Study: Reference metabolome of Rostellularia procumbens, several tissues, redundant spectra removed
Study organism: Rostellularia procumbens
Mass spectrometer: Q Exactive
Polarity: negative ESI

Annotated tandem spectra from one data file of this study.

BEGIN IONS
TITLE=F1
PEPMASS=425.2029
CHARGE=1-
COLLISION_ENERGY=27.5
59.0138 81 C2H3O2-
61.9882 7
71.0138 50 C3H3O2-
72.9931 4 C2HO3-
73.0295 11 C3H5O2-
82.9541 9
85.0294 13 C4H5O2-
87.0088 4 C3H3O3-
89.0244 64 C3H5O3-
97.0662 6 C6H9O-
101.0243 25 C4H5O3-
113.0246 17 C5H5O3-
119.0350 27 C4H7O4-
131.0346 4 C5H7O4-
143.0348 5 C6H7O4-
144.0310 4
161.0455 8 C6H9O5-
179.0567 23 C6H11O6-
203.1285 18 C10H19O4-
365.1816 100 C16H29O9- loss of C2H4O2
366.1848 11
END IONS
Composition C18H33O11-; not identified further. Estimated probability 1.00.

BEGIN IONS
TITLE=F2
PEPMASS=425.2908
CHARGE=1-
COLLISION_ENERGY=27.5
59.0137 3 C2H3O2-
61.9881 2
92.9282 6
183.1390 11 C11H19O2-
195.1389 26 C12H19O2-
211.1340 35 C12H19O3-
212.1374 2
213.1497 10 C12H21O3-
315.2693 3 C22H35O-
333.2439 6 C21H33O3- loss of C3H8O3
335.2227 5 C20H31O4- loss of C4H10O2
353.1897 1
359.2586 3 C23H35O3- loss of CH6O3
377.2704 4 C23H37O4- loss of CH4O2
407.2783 1
425.2908 100 precursor
END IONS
Composition C24H41O6-; not identified further. Class: Fatty Acyls. Estimated probability 0.99.

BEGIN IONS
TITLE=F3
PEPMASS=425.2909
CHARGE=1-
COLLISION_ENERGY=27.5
59.0137 2 C2H3O2-
183.1389 10 C11H19O2-
195.1389 22 C12H19O2-
211.1339 30 C12H19O3-
212.1375 2
213.1497 10 C12H21O3-
315.2695 3 C22H35O-
317.2116 1
335.2222 5 C20H31O4- loss of C4H10O2
359.2593 4 C23H35O3- loss of CH6O3
377.2702 3 C23H37O4- loss of CH4O2
407.2812 1 C24H39O5- loss of H2O
425.2908 100 precursor
END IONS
Composition C24H41O6-; not identified further. Class: Fatty Acyls. Estimated probability 0.99.

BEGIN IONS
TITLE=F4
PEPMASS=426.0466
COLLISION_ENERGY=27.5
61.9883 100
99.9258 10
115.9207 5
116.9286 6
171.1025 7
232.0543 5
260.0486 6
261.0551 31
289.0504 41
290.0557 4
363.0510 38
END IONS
No annotation.

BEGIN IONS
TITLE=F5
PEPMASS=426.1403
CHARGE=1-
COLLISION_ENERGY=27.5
85.0295 11 C4H5O2-
87.0087 47 C3H3O3-
101.0244 5 C4H5O3-
103.0402 8 C4H7O3-
147.0663 100 C6H11O4-
190.0873 4 C11H12NO2-
234.0767 7 C12H12NO4-
278.0672 4 C13H12NO6-
END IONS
Likely formula C19H25NO10 ([M-H]-, ion C19H24NO10-). Estimated probability 0.88.

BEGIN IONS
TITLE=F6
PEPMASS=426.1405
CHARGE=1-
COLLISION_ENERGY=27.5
85.0295 12 C4H5O2-
87.0088 50 C3H3O3-
101.0245 5 C4H5O3-
103.0401 7 C4H7O3-
147.0663 100 C6H11O4-
190.0870 4 C11H12NO2-
234.0768 6 C12H12NO4-
END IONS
Likely formula C19H25NO10 ([M-H]-, ion C19H24NO10-). Estimated probability 0.88.

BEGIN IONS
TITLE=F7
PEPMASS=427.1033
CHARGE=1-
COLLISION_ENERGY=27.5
85.0295 2 C4H5O2-
96.9602 5
117.0346 6 C8H5O-
161.0245 2 C9H5O3-
253.0508 3 C15H9O4-
268.0377 16 C15H8O5-•
269.0452 9 C15H9O5-
281.0455 10 C16H9O5-
282.0531 20 C16H10O5-•
283.0604 9
293.0452 5 C17H9O5-
295.0252 3
295.0612 4 C17H11O5-
296.0318 3
297.0403 20 C16H9O6-
308.0314 3
309.0401 5 C17H9O6-
325.0713 12 C18H13O6-
341.0664 29 C18H13O7- loss of C4H6O2
342.0693 3
353.0655 2
427.1033 100 precursor
END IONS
Likely formula C22H20O9 ([M-H]-, ion C22H19O9-). Estimated probability 0.99.
Structure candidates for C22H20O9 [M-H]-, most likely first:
- COc1cc(O)c2c(=O)cc(-c3ccc(O)cc3)oc2c1C1OC(C)C(=O)C(O)C1O (in silico): 13%
- other: 87%

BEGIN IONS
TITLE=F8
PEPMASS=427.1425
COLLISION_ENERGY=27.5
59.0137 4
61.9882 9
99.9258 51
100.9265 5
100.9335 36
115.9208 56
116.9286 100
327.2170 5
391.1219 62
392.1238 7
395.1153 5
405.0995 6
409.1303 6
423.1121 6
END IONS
No annotation.

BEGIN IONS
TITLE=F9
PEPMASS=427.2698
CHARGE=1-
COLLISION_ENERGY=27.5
59.0138 100 C2H3O2-
92.9280 5
293.2123 12 C18H29O3-
END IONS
Composition C23H39O7-; not identified further. Estimated probability 1.00.

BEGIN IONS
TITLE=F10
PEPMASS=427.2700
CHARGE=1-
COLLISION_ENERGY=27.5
59.0138 100 C2H3O2-
275.2014 5 C18H27O2-
293.2125 5 C18H29O3-
END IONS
Composition C23H39O7-; not identified further. Estimated probability 1.00.

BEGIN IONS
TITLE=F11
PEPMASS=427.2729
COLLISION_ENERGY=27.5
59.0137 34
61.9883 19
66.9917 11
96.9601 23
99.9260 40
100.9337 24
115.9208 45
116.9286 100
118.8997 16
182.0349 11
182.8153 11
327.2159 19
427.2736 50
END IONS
Unassigned.

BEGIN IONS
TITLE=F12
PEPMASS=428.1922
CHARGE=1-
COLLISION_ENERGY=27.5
58.9961 43
59.0137 100 C2H3O2-
61.9882 16
71.0139 38 C3H3O2-
73.0294 17 C3H5O2-
74.9909 15
83.0140 8 C4H3O2-
85.0295 21 C4H5O2-
87.0088 19 C3H3O3-
89.0243 40 C3H5O3-
96.9357 7
101.0244 28 C4H5O3-
113.0244 14 C5H5O3-
119.0351 16 C4H7O4-
131.0351 8 C5H7O4-
147.0647 7
149.0451 9 C5H9O5-
161.0452 11 C6H9O5-
165.0920 24 C10H13O2-
248.1044 8
249.0606 13
250.0650 13
END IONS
Composition C20H30NO9-; not identified further. Estimated probability 0.95.

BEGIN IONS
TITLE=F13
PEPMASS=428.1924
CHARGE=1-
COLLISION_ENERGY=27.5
59.0138 100 C2H3O2-
71.0138 30 C3H3O2-
73.0295 5 C3H5O2-
85.0294 7 C4H5O2-
89.0245 45 C3H5O3-
101.0244 17 C4H5O3-
113.0244 15 C5H5O3-
119.0350 17 C4H7O4-
143.0348 5 C6H7O4-
161.0454 10 C6H9O5-
179.0563 20 C6H11O6-
387.2034 5
END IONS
Composition C20H30NO9-; not identified further. Estimated probability 0.95.

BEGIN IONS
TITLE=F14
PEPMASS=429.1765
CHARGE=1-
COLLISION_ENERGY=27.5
59.0138 100 C2H3O2-
61.9883 8
71.0138 38 C3H3O2-
85.0295 8 C4H5O2-
89.0245 42 C3H5O3-
99.0454 5 C5H7O2-
101.0245 22 C4H5O3-
113.0245 15 C5H5O3-
119.0350 19 C4H7O4-
161.0455 5 C6H9O5-
161.1335 12
179.0564 6
205.1234 39 C13H17O2-
249.1133 41 C14H17O4-
429.1723 11 precursor
END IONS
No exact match. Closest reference: 12:4+3O fatty acyl hexoside, O=C(O)CC1CCC(=O)C1CC=CCCOC1OC(CO)C(O)C(O)C1O ([M-H]- 387.1661), shifted by +42.0106 (+C2H2O). 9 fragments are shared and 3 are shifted. Ion C20H29O10-, neutral C20H30O10. Likely change: an acetyl group added. The formula is firmer than the structure.

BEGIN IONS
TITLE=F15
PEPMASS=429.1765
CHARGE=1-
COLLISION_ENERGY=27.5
59.0138 100 C2H3O2-
71.0138 37 C3H3O2-
85.0294 5 C4H5O2-
89.0244 36 C3H5O3-
99.0452 27 C5H7O2-
101.0245 19 C4H5O3-
113.0245 13 C5H5O3-
119.0351 16 C4H7O4-
161.0457 4 C6H9O5-
161.1338 8
179.0562 6
205.1232 22 C13H17O2-
249.1132 20 C14H17O4-
429.1753 6 precursor
END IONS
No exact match. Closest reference: 12:4+3O fatty acyl hexoside, O=C(O)CC1CCC(=O)C1CC=CCCOC1OC(CO)C(O)C(O)C1O ([M-H]- 387.1661), shifted by +42.0106 (+C2H2O). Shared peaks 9, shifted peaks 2. So [M-H]- of C20H30O10. Suggests an acetyl group added. The link is tentative.

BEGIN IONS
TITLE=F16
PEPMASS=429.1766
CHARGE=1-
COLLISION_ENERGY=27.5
59.0138 100 C2H3O2-
61.9883 8
71.0138 28 C3H3O2-
73.0295 5 C3H5O2-
85.0295 9 C4H5O2-
87.0088 5 C3H3O3-
89.0245 22 C3H5O3-
101.0245 19 C4H5O3-
113.0245 12 C5H5O3-
119.0351 9 C4H7O4-
161.0971 6 C11H13O-
161.1341 7 C12H17-
187.1129 9 C13H15O-
205.1235 16 C13H17O2-
223.1339 34 C13H19O3-
249.1131 18 C14H17O4-
267.1241 28 C14H19O5-
268.0371 5
269.0452 8
309.1328 5
339.1449 6 C17H23O7- loss of C3H6O3
369.1554 25 C18H25O8- loss of C2H4O2
END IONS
Composition C20H29O10-; not identified further. Estimated probability 1.00.

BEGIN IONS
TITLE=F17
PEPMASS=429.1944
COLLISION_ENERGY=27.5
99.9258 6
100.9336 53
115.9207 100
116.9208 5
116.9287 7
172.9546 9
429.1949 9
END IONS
No annotation.

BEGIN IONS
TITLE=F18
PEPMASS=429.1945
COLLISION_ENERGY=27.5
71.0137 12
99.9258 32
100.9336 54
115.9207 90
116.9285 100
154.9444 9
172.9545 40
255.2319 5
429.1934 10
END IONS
No confident match or formula.

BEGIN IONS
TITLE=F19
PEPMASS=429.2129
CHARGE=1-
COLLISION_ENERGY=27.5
59.0138 100 C2H3O2-
71.0138 25 C3H3O2-
73.0294 12 C3H5O2-
85.0295 9 C4H5O2-
89.0244 13 C3H5O3-
101.0244 17 C4H5O3-
113.0244 11 C5H5O3-
119.0349 4 C4H7O4-
225.1493 9 C13H21O3-
369.1914 27 C19H29O7- loss of C2H4O2
387.2021 42 C19H31O8- loss of C2H2O
429.2149 18 precursor
END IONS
Composition C21H33O9-; not identified further. Estimated probability 1.00.

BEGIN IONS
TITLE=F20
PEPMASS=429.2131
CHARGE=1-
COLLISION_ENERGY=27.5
59.0138 100 C2H3O2-
71.0138 12 C3H3O2-
89.0245 15 C3H5O3-
101.0245 6 C4H5O3-
113.0245 5 C5H5O3-
119.0351 5 C4H7O4-
187.1131 4 C13H15O-
223.1342 16 C13H19O3-
267.1239 11 C14H19O5-
369.1557 11 C18H25O8- loss of C3H8O
END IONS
Likely formula C21H34O9 ([M-H]-, ion C21H33O9-). Estimated probability 0.71.

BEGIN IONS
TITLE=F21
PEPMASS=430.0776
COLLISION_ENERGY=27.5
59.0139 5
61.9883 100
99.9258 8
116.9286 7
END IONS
No annotation.

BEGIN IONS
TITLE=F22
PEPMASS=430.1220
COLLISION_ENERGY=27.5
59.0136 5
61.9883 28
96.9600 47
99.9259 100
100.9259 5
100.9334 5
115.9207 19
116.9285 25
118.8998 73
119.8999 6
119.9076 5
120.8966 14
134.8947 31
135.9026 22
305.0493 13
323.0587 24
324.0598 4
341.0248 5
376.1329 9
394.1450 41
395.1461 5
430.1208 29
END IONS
Unknown.

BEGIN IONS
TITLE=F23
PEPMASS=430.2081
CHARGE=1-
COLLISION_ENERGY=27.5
59.0138 100 C2H3O2-
60.0170 5
61.9882 14
71.0138 48 C3H3O2-
73.0296 19 C3H5O2-
83.0139 7 C4H3O2-
85.0295 26 C4H5O2-
87.0086 7 C3H3O3-
87.0142 4
89.0244 31 C3H5O3-
101.0245 44 C4H5O3-
113.0245 28 C5H5O3-
119.0350 13 C4H7O4-
134.0366 7
160.0159 5
161.0453 31 C6H9O5-
175.0401 6 C10H7O3-
179.0573 5 C6H11O6-
197.8978 4
376.6652 5
387.2023 86 C19H31O8- loss of HNCO
388.2052 7
END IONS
Composition C20H32NO9-; not identified further. Estimated probability 0.96.

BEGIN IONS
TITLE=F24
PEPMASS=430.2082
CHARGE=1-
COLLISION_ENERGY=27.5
59.0138 100 C2H3O2-
71.0138 47 C3H3O2-
85.0297 9 C4H5O2-
89.0244 76 C3H5O3-
95.0141 5 C5H3O2-
101.0244 23 C4H5O3-
113.0244 27 C5H5O3-
119.0351 28 C4H7O4-
143.0352 6 C6H7O4-
161.0457 12 C6H9O5-
179.0564 34 C6H11O6-
387.2009 11
END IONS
Composition C20H32NO9-; not identified further. Estimated probability 0.96.

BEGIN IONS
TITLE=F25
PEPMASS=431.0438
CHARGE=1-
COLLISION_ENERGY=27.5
69.0916 4
79.9573 6
249.0556 14 C16H9O3-
277.0502 18 C17H9O4-
291.0663 5 C18H11O4-
293.0455 9 C17H9O5-
320.0322 8
321.0399 15
335.0560 30 C19H11O6- loss of CH4O3S
336.0633 35
351.0872 100 C20H15O6- loss of SO3
352.0906 10
431.0437 67 precursor
END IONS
Likely formula C20H16O9S ([M-H]-, ion C20H15O9S-). Estimated probability 1.00.
